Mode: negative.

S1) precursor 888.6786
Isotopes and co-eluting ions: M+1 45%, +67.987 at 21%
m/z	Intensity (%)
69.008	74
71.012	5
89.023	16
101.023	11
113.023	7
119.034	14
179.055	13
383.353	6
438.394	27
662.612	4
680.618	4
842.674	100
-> Composition C49H94NO12-; not identified further. Likely class: Sphingolipids. (p = 0.99). RT = 19.1 min Collision energy 21.5.
Assigned peaks: 842.674 C48H92NO10-; 680.618 C42H82NO5-; 438.394 C27H52NO3-; 383.353 C24H47O3-; 179.055 C6H11O6-

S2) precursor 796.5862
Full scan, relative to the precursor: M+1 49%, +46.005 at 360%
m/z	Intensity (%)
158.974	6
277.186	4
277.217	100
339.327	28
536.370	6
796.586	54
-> C45H83NO8P-; most likely C45H84NO8P as [M-H]-. No structure assigned. (p = 0.99). RT = 18.8 min Collision energy 21.5.
Assigned peaks: 796.586 C45H83NO8P- precursor; 339.327 C22H43O2-; 277.217 C18H29O2-

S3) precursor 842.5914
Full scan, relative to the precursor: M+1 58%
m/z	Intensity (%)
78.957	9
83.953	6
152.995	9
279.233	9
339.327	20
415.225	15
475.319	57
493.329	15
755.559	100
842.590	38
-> Fragments are those of a phosphatidylserine. Mass fits PS 18:2_22:0, C46H86NO10P, as [M-H]-. RT = 18.7 min Collision energy 21.5.
Assigned peaks: 842.590 C46H85NO10P- precursor; 755.559 C43H80O8P-; 493.329 C25H50O7P-; 475.319 C25H48O6P-; 415.225 C21H36O6P-; 339.327 C22H43O2-; 279.233 C18H31O2-

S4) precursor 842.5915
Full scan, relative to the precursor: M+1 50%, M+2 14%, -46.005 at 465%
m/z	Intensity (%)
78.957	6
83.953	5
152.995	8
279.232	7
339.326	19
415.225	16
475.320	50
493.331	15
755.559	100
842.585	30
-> Composition C46H85NO10P-; not identified further. (p = 1.00). RT = 18.8 min Collision energy 21.5.
Assigned peaks: 842.585 C46H85NO10P- precursor; 755.559 C43H80O8P-; 493.331 C25H50O7P-; 475.320 C25H48O6P-; 415.225 C21H36O6P-; 339.326 C22H43O2-; 279.232 C18H31O2-

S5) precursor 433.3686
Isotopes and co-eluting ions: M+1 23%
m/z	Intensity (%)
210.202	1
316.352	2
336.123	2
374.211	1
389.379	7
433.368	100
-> Composition C28H49O3-; not identified further. (p = 0.91). RT = 19.1 min Collision energy 21.5.
Assigned peaks: 433.368 C28H49O3- precursor; 389.379 C27H49O-

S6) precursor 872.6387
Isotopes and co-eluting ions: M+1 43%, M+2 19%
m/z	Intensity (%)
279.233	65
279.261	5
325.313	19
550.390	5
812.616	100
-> C48H91NO10P-; most likely C47H90NO8P as [M+HCOO]-. No structure assigned. (p = 0.99). RT = 18.5 min Collision energy 21.5.
Assigned peaks: 812.616 C46H87NO8P-; 279.233 C18H31O2-

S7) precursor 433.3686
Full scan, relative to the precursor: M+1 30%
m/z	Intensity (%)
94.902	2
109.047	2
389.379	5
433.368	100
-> Composition C28H49O3-; not identified further. (p = 0.98). RT = 18.7 min Collision energy 21.5.
Assigned peaks: 433.368 C28H49O3- precursor; 389.379 C27H49O-

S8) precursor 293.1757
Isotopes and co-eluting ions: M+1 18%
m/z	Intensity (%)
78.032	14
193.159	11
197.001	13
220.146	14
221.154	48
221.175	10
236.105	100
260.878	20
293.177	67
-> C17H25O4-; most likely C17H26O4 as [M-H]-. No structure assigned. (p = 0.97). RT = 19.2 min Collision energy 21.5.
Assigned peaks: 293.177 C17H25O4- precursor; 236.105 C13H16O4-•; 221.154 C14H21O2-; 193.159 C13H21O-
Ranked candidates for C17H26O4 [M-H]-: 36% CC(C)(C)C1=CC(O)(CCC(=O)O)C=C(C(C)(C)C)C1=O; 4% CCOC(=O)C1=CC(O)(C(C)(C)C)C(=O)C(C(C)(C)C)=C1; 4% (3,5-ditert-butyl-4-hydroxyphenyl) 3-hydroxypropanoate, CC(C)(C)c1cc(OC(=O)CCO)cc(C(C)(C)C)c1O; 56% other

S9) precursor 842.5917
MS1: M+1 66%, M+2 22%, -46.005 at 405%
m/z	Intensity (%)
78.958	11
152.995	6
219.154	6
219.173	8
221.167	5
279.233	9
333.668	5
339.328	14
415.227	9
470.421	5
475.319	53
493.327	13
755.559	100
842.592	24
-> Composition C46H85NO10P-; not identified further. Likely class: Glycerophospholipids. (p = 1.00). RT = 19.0 min Collision energy 21.5.
Assigned peaks: 842.592 C46H85NO10P- precursor; 755.559 C43H80O8P-; 475.319 C25H48O6P-; 470.421 C28H56NO4-; 415.227 C28H31O3-; 339.328 C22H43O2-; 279.233 C18H31O2-; 152.995 C3H6O5P-

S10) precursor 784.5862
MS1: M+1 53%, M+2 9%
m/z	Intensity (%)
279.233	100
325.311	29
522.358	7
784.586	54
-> phosphatidylethanolamine; PE 18:2_21:0; C44H84NO8P; [M-H]-. Chain lengths come from the fragments; sn-positions and double-bond positions are open. RT = 19.0 min Collision energy 21.5.
Assigned peaks: 784.586 C44H83NO8P- precursor; 522.358 C26H53NO7P-; 325.311 C21H41O2-; 279.233 C18H31O2-

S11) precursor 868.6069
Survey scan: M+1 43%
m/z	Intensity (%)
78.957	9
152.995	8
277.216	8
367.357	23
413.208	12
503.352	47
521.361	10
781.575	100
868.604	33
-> Level 3: PS 18:3_24:0 | C48H88NO10P | [M-H]-. RT = 19.3 min Collision energy 21.5.
Assigned peaks: 868.604 C48H87NO10P- precursor; 781.575 C45H82O8P-; 521.361 C27H54O7P-; 503.352 C27H52O6P-; 367.357 C24H47O2-

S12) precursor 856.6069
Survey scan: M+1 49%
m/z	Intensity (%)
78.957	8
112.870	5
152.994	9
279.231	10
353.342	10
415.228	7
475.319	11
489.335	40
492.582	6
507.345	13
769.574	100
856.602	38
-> C47H87NO10P-; most likely C47H88NO10P as [M-H]-. No structure assigned. (p = 0.99). RT = 19.2 min Collision energy 21.5.
Assigned peaks: 856.602 C47H87NO10P- precursor; 769.574 C44H82O8P-; 507.345 C26H52O7P-; 489.335 C26H50O6P-; 475.319 C25H48O6P-; 415.228 C28H31O3-; 353.342 C23H45O2-

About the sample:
Organism or sample type: Solanum lycopersicum
Acquired on: Thermo Q Exactive Plus Orbitrap
Sample: method: C30 reversed phase, negative mode; strain: Moneymaker; extract: isopropanol/chloroform/methanol lipid extraction; treatment: hypoxia (48 h waterlogging); material: roots; chromatography: Reversed phase; Thermo Accucore C30 (150 x 2.1mm,2.6um)
Dataset: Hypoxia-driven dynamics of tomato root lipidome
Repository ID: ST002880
